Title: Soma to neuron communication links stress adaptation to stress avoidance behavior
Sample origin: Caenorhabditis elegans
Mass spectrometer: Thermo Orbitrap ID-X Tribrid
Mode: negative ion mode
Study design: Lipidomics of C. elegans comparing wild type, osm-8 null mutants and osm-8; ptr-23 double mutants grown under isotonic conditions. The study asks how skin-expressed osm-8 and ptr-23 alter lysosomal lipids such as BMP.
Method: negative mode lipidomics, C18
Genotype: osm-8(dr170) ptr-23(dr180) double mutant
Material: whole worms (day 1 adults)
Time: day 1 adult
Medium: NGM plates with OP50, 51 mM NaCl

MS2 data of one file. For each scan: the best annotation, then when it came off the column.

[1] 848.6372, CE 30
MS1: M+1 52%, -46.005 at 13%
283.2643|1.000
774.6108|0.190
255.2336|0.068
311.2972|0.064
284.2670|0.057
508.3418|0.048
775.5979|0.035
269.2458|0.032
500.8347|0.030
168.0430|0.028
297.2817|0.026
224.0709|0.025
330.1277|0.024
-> The ion is C46H91NO10P-. Likely class: Glycerophospholipids. Confidence 0.99. tR 16.8 min.
Peaks:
508.3418: C25H51NO7P-
283.2643: C18H35O2-
255.2336: C16H31O2-

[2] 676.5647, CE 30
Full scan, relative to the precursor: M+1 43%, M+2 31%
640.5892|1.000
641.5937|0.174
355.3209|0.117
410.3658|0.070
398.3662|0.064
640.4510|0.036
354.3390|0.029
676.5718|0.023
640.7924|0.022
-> Lipid Cer 39:0;O4 (C39H79NO5, [M+Cl]-); chains and positions are not fixed. Confidence 0.92. tR 16.7 min.
Peaks:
676.5718: precursor
640.5892: C39H78NO5- (HCl lost)
355.3209: C22H43O3-

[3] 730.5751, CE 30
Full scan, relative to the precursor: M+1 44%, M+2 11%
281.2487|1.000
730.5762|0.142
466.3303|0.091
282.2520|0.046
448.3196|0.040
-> C41H81NO7P-; most likely C41H82NO7P as [M-H]-. No structure assigned. Likely class: Glycerophospholipids. Confidence 0.99. tR 16.9 min.
Peaks:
730.5762: precursor
466.3303: C23H49NO6P-
448.3196: C23H47NO5P-
281.2487: C18H33O2-

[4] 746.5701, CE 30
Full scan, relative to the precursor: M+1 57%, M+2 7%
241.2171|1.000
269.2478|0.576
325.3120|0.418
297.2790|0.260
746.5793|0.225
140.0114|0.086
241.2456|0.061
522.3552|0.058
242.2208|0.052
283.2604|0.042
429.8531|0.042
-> PE 36:0, C41H82NO8P, [M-H]-; phosphatidylethanolamine by its class-specific fragments. tR 16.9 min.
Peaks:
746.5793: precursor
522.3552: C26H53NO7P-
325.3120: C21H41O2-
297.2790: C19H37O2-
269.2478: C17H33O2-
241.2171: C15H29O2-
140.0114: C2H7NO4P-

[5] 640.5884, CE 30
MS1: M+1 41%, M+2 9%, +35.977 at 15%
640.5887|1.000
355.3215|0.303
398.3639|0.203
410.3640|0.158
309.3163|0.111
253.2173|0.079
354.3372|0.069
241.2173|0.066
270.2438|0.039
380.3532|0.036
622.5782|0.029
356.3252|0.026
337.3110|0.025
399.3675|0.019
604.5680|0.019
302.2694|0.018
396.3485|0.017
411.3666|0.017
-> The ion is C39H78NO5-. Confidence 1.00. tR 16.7 min.
Peaks:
640.5887: precursor
622.5782: C39H76NO4- (H2O lost)
604.5680: C39H74NO3- (2 H2O lost)
410.3640: C25H48NO3-
398.3639: C24H48NO3-
396.3485: C24H46NO3-
380.3532: C24H46NO2-
355.3215: C22H43O3-
354.3372: C22H44NO2-
337.3110: C22H41O2-
309.3163: C21H41O-
302.2694: C17H36NO3-
270.2438: C16H32NO2-
253.2173: C16H29O2-
241.2173: C15H29O2-

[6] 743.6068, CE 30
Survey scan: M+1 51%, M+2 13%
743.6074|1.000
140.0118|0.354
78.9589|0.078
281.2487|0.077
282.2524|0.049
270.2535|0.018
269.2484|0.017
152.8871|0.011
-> C42H84N2O6P-; most likely C42H85N2O6P as [M-H]-. No structure assigned. Likely class: Organic phosphoric acids and derivatives. Confidence 0.96. tR 16.9 min.
Peaks:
743.6074: precursor
281.2487: C18H33O2-
269.2484: C17H33O2-
140.0118: C2H7NO4P-
78.9589: O3P-

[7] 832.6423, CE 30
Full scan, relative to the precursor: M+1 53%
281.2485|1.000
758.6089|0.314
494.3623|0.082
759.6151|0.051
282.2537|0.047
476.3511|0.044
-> C46H91NO9P-; most likely C44H88NO7P as [M+CH3COO]-. No structure assigned. Likely class: Glycerophospholipids. Confidence 0.96. tR 16.4 min.
Peaks:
758.6089: C43H85NO7P- (C3H6O2 lost)
494.3623: C25H53NO6P-
476.3511: C25H51NO5P-
281.2485: C18H33O2-

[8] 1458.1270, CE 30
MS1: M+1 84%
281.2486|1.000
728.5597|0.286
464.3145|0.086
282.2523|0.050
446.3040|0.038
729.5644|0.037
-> The ion is C82H159N2O14P2-. Likely class: Glycerophospholipids. This ion alone may not settle the call. Confidence 0.91. tR 16.5 min.
Peaks:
464.3145: C23H47NO6P-
281.2486: C18H33O2-

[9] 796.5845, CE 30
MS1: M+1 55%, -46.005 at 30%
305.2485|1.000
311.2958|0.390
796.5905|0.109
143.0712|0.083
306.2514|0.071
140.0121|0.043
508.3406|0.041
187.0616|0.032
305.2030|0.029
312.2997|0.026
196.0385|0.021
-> PE 20:0_20:3, C45H84NO8P, [M-H]-; phosphatidylethanolamine by its class-specific fragments. Chain lengths come from the fragments; sn-positions and double-bond positions are open. tR 16.6 min.
Peaks:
796.5905: precursor
508.3406: C25H51NO7P-
311.2958: C20H39O2-
305.2485: C20H33O2-
143.0712: C7H11O3-
140.0121: C2H7NO4P-

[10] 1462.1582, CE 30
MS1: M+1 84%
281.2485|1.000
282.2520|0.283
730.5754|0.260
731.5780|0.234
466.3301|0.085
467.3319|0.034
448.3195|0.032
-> The ion is C82H163N2O14P2-. Likely class: Glycerophospholipids. This ion alone may not settle the call. Confidence 0.98. tR 16.8 min.
Peaks:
466.3301: C23H49NO6P-
281.2485: C18H33O2-

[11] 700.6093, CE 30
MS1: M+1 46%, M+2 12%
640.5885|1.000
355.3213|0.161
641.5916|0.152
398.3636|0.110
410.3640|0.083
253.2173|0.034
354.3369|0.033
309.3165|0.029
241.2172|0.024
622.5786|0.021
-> Lipid Cer 39:0;O4 (C39H79NO5, [M+CH3COO]-); chains and positions are not fixed. Confidence 0.96. tR 16.7 min.
Peaks:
640.5885: C39H78NO5- (C2H4O2 lost)
410.3640: C25H48NO3-
398.3636: C24H48NO3-
355.3213: C22H43O3-

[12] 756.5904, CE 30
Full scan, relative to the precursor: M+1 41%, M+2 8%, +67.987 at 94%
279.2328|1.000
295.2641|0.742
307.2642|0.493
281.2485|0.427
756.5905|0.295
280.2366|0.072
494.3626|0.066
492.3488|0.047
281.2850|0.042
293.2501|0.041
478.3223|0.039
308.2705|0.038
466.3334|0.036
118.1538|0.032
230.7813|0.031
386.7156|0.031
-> The ion is C43H83NO7P-. Confidence 1.00. tR 17.2 min.
Peaks:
756.5905: precursor
494.3626: C25H53NO6P-
307.2642: C20H35O2-
295.2641: C19H35O2-
281.2850: C19H37O-
281.2485: C18H33O2-
279.2328: C18H31O2-

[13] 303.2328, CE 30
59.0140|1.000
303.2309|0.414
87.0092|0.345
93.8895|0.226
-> The ion is C20H31O2-. May be an in-source fragment. Confidence 0.97. tR 16.6 min.
Peaks:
303.2309: precursor
59.0140: C2H3O2-

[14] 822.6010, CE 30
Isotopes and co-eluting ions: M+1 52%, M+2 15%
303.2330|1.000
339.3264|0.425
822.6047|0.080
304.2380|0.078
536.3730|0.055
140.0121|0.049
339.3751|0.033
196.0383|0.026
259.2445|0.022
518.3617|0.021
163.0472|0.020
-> Head-group and chain ions give phosphatidylethanolamine: PE 20:4_22:0, C47H86NO8P, [M-H]-. Double-bond positions are not determined. tR 17.0 min.
Peaks:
822.6047: precursor
536.3730: C27H55NO7P-
339.3264: C22H43O2-
303.2330: C20H31O2-
140.0121: C2H7NO4P-

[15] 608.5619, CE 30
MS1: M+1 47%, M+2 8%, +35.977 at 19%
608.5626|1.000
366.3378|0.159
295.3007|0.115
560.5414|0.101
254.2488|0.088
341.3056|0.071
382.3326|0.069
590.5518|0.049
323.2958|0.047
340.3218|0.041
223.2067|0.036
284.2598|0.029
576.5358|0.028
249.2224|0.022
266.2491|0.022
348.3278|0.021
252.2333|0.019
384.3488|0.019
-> The ion is C38H74NO4-. Confidence 1.00. tR 16.5 min.
Peaks:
608.5626: precursor
590.5518: C38H72NO3- (H2O lost)
576.5358: C37H70NO3- (CH4O lost)
560.5414: C37H70NO2- (CH4O2 lost)
384.3488: C23H46NO3-
382.3326: C23H44NO3-
366.3378: C23H44NO2-
348.3278: C23H42NO-
341.3056: C21H41O3-
340.3218: C21H42NO2-
323.2958: C21H39O2-
295.3007: C20H39O-
284.2598: C17H34NO2-
266.2491: C17H32NO-
254.2488: C16H32NO-
252.2333: C16H30NO-
249.2224: C17H29O-
223.2067: C15H27O-

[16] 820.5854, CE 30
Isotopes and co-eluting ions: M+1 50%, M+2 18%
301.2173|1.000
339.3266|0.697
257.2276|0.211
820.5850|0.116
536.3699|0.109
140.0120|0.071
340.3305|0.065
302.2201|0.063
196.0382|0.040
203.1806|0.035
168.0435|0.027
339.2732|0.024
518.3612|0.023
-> Level 3: PE 20:5_22:0 | C47H84NO8P | [M-H]-. tR 16.5 min.
Peaks:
820.5850: precursor
339.3266: C22H43O2-
301.2173: C20H29O2-
257.2276: C19H29-
140.0120: C2H7NO4P-

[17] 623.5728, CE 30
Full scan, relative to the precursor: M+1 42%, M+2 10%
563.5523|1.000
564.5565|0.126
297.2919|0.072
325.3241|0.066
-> C38H75N2O4-; most likely C36H72N2O2 as [M+CH3COO]-. No structure assigned. Confidence 0.97. tR 16.7 min.
Structure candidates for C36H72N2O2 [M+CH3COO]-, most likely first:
N-[2-(hexadecanoylamino)ethyl]octadecanamide, CCCCCCCCCCCCCCCCCC(=O)NCCNC(=O)CCCCCCCCCCCCCCC: 0.12
something else: 0.88
Peaks:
563.5523: C36H71N2O2- (C2H4O2 lost)
297.2919: C18H37N2O-

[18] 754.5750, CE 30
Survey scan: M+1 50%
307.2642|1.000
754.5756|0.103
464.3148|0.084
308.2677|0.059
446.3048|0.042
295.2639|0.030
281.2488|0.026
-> Lipid PE O-38:3 (C43H82NO7P, [M-H]-); chains and positions are not fixed. Confidence 0.99. tR 16.8 min.
Peaks:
754.5756: precursor
464.3148: C23H47NO6P-
446.3048: C23H45NO5P-
307.2642: C20H35O2-

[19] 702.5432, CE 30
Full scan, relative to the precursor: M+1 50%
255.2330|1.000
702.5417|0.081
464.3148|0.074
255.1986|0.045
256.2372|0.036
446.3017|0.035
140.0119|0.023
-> The ion is C39H77NO7P-. Likely class: Glycerophospholipids. Confidence 0.99. tR 16.6 min.
Peaks:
702.5417: precursor
464.3148: C23H47NO6P-
255.2330: C16H31O2-

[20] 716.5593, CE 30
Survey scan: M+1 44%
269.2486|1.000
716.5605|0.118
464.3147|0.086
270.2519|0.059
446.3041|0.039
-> The ion is C40H79NO7P-. Likely class: Glycerophospholipids. Confidence 1.00. tR 17.0 min.
Peaks:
716.5605: precursor
464.3147: C23H47NO6P-
269.2486: C17H33O2-

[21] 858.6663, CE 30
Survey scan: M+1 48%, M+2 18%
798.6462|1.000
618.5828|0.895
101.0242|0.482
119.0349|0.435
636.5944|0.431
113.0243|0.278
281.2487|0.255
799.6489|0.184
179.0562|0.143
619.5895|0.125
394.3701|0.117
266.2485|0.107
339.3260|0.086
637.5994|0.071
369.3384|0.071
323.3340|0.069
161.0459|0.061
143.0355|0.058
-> C48H92NO11-; most likely C46H89NO9 as [M+CH3COO]-. No structure assigned. Likely class: Fatty Acyls. Confidence 0.99. tR 16.8 min.
Peaks:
798.6462: C46H88NO9- (C2H4O2 lost)
636.5944: C40H78NO4-
618.5828: C40H76NO3-
394.3701: C25H48NO2-
369.3384: C23H45O3-
339.3260: C22H43O2-
281.2487: C18H33O2-
266.2485: C17H32NO-
179.0562: C6H11O6-
161.0459: C6H9O5-
143.0355: C6H7O4-
119.0349: C4H7O4-
113.0243: C5H5O3-
101.0242: C4H5O3-

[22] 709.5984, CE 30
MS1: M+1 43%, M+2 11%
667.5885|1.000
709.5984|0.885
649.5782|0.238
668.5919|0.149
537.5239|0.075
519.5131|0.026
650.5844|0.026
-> The ion is C43H81O7-. Confidence 0.98. tR 16.7 min.
Peaks:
709.5984: precursor
667.5885: C41H79O6- (C2H2O lost)
649.5782: C41H77O5- (C2H4O2 lost)
537.5239: C35H69O3-

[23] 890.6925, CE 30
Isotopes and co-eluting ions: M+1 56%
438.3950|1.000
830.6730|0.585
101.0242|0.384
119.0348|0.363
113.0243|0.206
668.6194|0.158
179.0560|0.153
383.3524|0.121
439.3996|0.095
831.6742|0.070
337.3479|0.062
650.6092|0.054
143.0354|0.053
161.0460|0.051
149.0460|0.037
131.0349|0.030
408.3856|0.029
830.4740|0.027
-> C49H96NO12-; most likely C47H93NO10 as [M+CH3COO]-. No structure assigned. Confidence 0.98. tR 16.9 min.
Peaks:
830.6730: C47H92NO10- (C2H4O2 lost)
668.6194: C41H82NO5-
650.6092: C41H80NO4-
438.3950: C27H52NO3-
383.3524: C24H47O3-
337.3479: C23H45O-
179.0560: C6H11O6-
161.0460: C6H9O5-
143.0354: C6H7O4-
119.0348: C4H7O4-
113.0243: C5H5O3-
101.0242: C4H5O3-

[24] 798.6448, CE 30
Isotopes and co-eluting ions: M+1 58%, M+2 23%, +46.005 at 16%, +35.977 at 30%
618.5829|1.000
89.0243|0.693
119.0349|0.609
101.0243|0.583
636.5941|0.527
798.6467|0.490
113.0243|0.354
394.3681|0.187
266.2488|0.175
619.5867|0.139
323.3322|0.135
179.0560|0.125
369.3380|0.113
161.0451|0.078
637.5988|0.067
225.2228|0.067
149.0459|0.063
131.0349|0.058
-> Lipid HexCer 40:1;O3 (C46H89NO9, [M-H]-); chains and positions are not fixed. Confidence 0.92. tR 16.8 min.
Peaks:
798.6467: precursor
636.5941: C40H78NO4-
618.5829: C40H76NO3-
394.3681: C25H48NO2-
369.3380: C23H45O3-
323.3322: C22H43O-
266.2488: C17H32NO-
225.2228: C15H29O-
179.0560: C6H11O6-
161.0451: C6H9O5-
149.0459: C5H9O5-
131.0349: C5H7O4-
119.0349: C4H7O4-
113.0243: C5H5O3-
101.0243: C4H5O3-
89.0243: C3H5O3-

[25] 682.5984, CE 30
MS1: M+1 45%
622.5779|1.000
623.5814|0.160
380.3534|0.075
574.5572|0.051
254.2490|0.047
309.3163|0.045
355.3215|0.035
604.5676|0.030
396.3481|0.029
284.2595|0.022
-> The ion is C41H80NO6-. Confidence 1.00. tR 17.2 min.
Peaks:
622.5779: C39H76NO4- (C2H4O2 lost)
574.5572: C38H72NO2-
380.3534: C24H46NO2-
309.3163: C21H41O-
254.2490: C16H32NO-

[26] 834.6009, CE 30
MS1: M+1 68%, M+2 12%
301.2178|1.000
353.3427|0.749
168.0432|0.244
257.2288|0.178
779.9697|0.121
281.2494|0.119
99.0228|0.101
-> C48H85NO8P-; most likely C48H86NO8P as [M-H]-. No structure assigned. Likely class: Glycerophospholipids. Confidence 0.99. tR 17.1 min.
Peaks:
353.3427: C23H45O2-
301.2178: C20H29O2-
281.2494: C18H33O2-
168.0432: C4H11NO4P-

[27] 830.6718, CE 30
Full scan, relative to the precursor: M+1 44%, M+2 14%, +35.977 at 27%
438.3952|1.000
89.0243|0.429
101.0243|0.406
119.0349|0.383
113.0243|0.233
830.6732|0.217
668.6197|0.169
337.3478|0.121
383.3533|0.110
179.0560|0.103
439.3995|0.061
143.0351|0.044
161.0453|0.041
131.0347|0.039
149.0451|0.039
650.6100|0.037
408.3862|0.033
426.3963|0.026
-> Lipid HexCer 41:0;O4 (C47H93NO10, [M-H]-); chains and positions are not fixed. Confidence 0.97. tR 16.9 min.
Peaks:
830.6732: precursor
668.6197: C41H82NO5-
438.3952: C27H52NO3-
383.3533: C24H47O3-
337.3478: C23H45O-
179.0560: C6H11O6-
161.0453: C6H9O5-
143.0351: C6H7O4-
119.0349: C4H7O4-
113.0243: C5H5O3-
101.0243: C4H5O3-
89.0243: C3H5O3-
